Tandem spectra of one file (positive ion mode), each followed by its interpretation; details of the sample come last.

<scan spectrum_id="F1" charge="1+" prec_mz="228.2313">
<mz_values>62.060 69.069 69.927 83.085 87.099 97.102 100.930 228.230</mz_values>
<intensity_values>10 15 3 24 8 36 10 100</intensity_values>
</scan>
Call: Ion C14H30NO+, likely [M+H]+ of C14H29NO; structure open. Confidence 0.92. Eluted at 868 s.
Peaks:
62.060 = C2H8NO+
69.069 = C5H9+
83.085 = C6H11+
97.102 = C7H13+
228.230 = precursor
Chance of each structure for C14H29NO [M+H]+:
2-(cyclododecylamino)ethanol, OCCNC1CCCCCCCCCCC1: 23%
not listed: 77%

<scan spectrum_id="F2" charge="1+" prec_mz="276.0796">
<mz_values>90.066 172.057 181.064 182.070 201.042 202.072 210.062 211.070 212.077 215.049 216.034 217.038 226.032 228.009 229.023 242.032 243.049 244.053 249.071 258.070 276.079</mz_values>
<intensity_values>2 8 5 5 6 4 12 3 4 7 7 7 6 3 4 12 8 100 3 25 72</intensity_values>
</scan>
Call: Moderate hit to Collismycin A, COc1cc(-c2ccccn2)nc(C=NO)c1SC; C13H13N3O2S as [M+H]+. The formula is firmer than the structure. Eluted at 868 s.
Peaks:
182.070 = C11H8N3+ (C2H6O2S lost)
244.053 = C12H10N3OS+ (CH4O lost)
258.070 = C13H12N3OS+ (H2O lost)
276.079 = precursor

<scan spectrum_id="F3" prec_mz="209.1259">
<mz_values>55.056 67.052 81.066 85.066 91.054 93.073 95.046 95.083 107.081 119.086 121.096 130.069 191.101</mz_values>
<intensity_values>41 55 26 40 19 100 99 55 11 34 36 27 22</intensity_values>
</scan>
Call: Not annotated. Eluted at 1072 s.

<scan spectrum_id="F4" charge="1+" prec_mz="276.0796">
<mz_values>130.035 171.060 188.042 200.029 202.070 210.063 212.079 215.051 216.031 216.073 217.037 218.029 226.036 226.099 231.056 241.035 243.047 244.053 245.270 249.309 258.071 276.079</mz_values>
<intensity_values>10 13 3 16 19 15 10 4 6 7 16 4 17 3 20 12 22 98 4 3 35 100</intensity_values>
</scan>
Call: C13H13N3O2S, [M+H]+: Collismycin A or an isomer (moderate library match). COc1cc(-c2ccccn2)nc(C=NO)c1SC. Eluted at 1058 s.
Peaks:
212.079 = C12H10N3O+ (CH4OS lost)
231.056 = C12H11N2OS+ (CH3NO lost)
244.053 = C12H10N3OS+ (CH4O lost)
258.071 = C13H12N3OS+ (H2O lost)
276.079 = precursor

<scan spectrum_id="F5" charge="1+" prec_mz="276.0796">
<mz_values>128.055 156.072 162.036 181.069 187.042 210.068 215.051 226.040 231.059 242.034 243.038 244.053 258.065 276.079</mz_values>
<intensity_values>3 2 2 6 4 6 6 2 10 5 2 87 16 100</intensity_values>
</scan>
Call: [M+H]+ of C13H13N3O2S. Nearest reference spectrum Collismycin A, COc1cc(-c2ccccn2)nc(C=NO)c1SC; the fit is partial, so an isomer is as likely. Eluted at 800 s.
Peaks:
231.059 = C12H11N2OS+ (CH3NO lost)
244.053 = C12H10N3OS+ (CH4O lost)
276.079 = precursor

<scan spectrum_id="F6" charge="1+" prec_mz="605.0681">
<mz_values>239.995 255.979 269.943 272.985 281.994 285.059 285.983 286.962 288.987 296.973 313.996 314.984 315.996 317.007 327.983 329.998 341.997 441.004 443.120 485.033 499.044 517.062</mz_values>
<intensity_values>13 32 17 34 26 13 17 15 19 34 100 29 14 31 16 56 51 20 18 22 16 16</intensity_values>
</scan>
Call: No annotation. Eluted at 816 s.

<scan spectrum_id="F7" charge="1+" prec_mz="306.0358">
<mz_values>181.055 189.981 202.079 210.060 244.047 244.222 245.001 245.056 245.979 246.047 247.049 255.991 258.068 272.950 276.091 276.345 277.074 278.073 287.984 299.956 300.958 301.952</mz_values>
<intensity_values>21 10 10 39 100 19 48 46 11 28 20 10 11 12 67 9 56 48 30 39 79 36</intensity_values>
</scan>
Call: Not annotated. Eluted at 1012 s.

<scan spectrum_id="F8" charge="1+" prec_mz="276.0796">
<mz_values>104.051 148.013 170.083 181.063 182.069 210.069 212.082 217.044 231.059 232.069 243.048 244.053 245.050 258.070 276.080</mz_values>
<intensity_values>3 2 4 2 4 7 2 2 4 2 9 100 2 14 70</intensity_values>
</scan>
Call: C13H13N3O2S, seen as [M+H]+. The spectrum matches Collismycin A, COc1cc(-c2ccccn2)nc(C=NO)c1SC (MSI level 2). A positional isomer or stereoisomer could give the same spectrum. Eluted at 825 s.
Peaks:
210.069 = C9H12N3OS+ (C4H2O lost)
212.082 = C12H10N3O+ (CH4OS lost)
217.044 = C11H9N2OS+ (C2H5NO lost)
231.059 = C12H11N2OS+ (CH3NO lost)
244.053 = C12H10N3OS+ (CH4O lost)
258.070 = C13H12N3OS+ (H2O lost)
276.080 = precursor

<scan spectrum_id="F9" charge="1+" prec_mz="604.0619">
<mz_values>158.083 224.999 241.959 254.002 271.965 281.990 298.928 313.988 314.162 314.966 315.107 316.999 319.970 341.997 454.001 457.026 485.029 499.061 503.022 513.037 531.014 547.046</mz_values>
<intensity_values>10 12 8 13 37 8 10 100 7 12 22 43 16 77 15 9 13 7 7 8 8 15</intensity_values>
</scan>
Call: No annotation. Eluted at 800 s.

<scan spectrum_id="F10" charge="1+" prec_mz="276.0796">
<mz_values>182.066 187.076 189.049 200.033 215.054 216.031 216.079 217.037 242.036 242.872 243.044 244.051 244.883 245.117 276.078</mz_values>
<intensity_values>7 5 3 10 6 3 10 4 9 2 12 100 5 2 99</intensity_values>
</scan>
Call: [M+H]+ of C13H13N3O2S. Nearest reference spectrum Collismycin A, COc1cc(-c2ccccn2)nc(C=NO)c1SC; the fit is partial, so an isomer is as likely. Eluted at 882 s.
Peaks:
189.049 = C10H9N2S+ (C3H5NO2 lost)
242.036 = C12H8N3OS+ (CH6O lost)
244.051 = C12H10N3OS+ (CH4O lost)
276.078 = precursor

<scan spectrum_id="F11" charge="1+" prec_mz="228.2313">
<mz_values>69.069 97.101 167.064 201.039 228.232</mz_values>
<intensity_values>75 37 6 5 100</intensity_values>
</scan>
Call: The ion is C14H30NO+. Confidence 0.94. Eluted at 858 s.
Peaks:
69.069 = C5H9+
97.101 = C7H13+
228.232 = precursor

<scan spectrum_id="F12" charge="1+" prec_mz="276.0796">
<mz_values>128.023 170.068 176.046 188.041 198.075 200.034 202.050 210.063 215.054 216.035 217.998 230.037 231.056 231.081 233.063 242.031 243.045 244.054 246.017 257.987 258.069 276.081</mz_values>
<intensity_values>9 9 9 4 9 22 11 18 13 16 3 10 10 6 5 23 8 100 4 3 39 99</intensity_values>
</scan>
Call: Tentative: Collismycin A (C13H13N3O2S, [M+H]+), COc1cc(-c2ccccn2)nc(C=NO)c1SC, or a close isomer. Belongs to Organoheterocyclic compounds / Pyridines and derivatives. Eluted at 959 s.
Peaks:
231.056 = C12H11N2OS+ (CH3NO lost)
244.054 = C12H10N3OS+ (CH4O lost)
258.069 = C13H12N3OS+ (H2O lost)
276.081 = precursor

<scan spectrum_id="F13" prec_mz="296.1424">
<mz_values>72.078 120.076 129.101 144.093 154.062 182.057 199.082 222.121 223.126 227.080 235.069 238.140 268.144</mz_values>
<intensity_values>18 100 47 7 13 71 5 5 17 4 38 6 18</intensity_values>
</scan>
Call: Unassigned. Eluted at 980 s.

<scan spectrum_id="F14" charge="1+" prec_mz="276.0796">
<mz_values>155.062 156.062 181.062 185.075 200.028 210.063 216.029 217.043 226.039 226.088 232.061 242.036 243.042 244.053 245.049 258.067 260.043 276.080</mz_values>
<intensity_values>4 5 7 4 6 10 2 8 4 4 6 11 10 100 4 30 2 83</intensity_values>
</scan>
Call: Formula C13H13N3O2S, ion [M+H]+. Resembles Collismycin A (COc1cc(-c2ccccn2)nc(C=NO)c1SC) but not peak for peak; possibly an isomer. Compound class: Pyridines and derivatives. Eluted at 841 s.
Peaks:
217.043 = C11H9N2OS+ (C2H5NO lost)
242.036 = C12H8N3OS+ (CH6O lost)
244.053 = C12H10N3OS+ (CH4O lost)
258.067 = C13H12N3OS+ (H2O lost)
276.080 = precursor

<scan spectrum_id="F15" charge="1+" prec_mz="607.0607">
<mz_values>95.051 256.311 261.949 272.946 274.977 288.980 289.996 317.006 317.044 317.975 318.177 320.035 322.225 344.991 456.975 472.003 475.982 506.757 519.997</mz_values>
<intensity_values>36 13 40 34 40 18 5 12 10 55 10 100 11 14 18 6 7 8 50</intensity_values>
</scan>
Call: Unknown. Eluted at 943 s.

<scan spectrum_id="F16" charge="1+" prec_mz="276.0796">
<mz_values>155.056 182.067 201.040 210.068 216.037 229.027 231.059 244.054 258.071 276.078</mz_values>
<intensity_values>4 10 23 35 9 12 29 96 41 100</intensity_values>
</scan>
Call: C13H13N3O2S, [M+H]+: Collismycin A or an isomer (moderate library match). COc1cc(-c2ccccn2)nc(C=NO)c1SC. (Organoheterocyclic compounds > Pyridines and derivatives). Eluted at 932 s.
Peaks:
231.059 = C12H11N2OS+ (CH3NO lost)
244.054 = C12H10N3OS+ (CH4O lost)
258.071 = C13H12N3OS+ (H2O lost)
276.078 = precursor

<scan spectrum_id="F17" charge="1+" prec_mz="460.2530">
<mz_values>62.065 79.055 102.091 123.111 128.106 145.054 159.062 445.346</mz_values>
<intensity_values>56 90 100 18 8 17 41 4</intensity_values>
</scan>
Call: Not annotated. Eluted at 809 s.

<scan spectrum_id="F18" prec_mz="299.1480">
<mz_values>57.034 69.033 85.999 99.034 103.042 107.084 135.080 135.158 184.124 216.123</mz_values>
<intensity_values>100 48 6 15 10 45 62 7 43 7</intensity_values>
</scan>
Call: Not annotated. Eluted at 836 s.

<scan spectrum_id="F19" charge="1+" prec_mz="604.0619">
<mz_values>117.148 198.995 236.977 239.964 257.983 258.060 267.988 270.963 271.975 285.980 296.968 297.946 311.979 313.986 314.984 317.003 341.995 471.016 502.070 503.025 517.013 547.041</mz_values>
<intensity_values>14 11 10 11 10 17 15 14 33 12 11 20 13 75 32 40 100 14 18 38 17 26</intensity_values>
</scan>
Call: No confident match or formula. Eluted at 826 s.

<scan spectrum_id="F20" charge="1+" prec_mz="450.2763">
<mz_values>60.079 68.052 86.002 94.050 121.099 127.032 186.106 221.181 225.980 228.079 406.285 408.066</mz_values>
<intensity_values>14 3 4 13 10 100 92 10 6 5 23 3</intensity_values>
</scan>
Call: Unknown. Eluted at 830 s.

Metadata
Organism or sample type: Streptomyces sp.
Acquired on: 6530A Q-TOF LC/MS
Preparation in this study: Bacterial extracts at 300 ng/uL, 2 uL injection, reverse phase C18 LC, positive electrospray ionization on an Agilent 6530A Q-TOF.
Latitude and longitude as deposited: 26.59 N, 102.03 W
Study: Mexican Actinobacterial Isolates
Keywords: Streptomyces, Nocardia, Natural products
Accession: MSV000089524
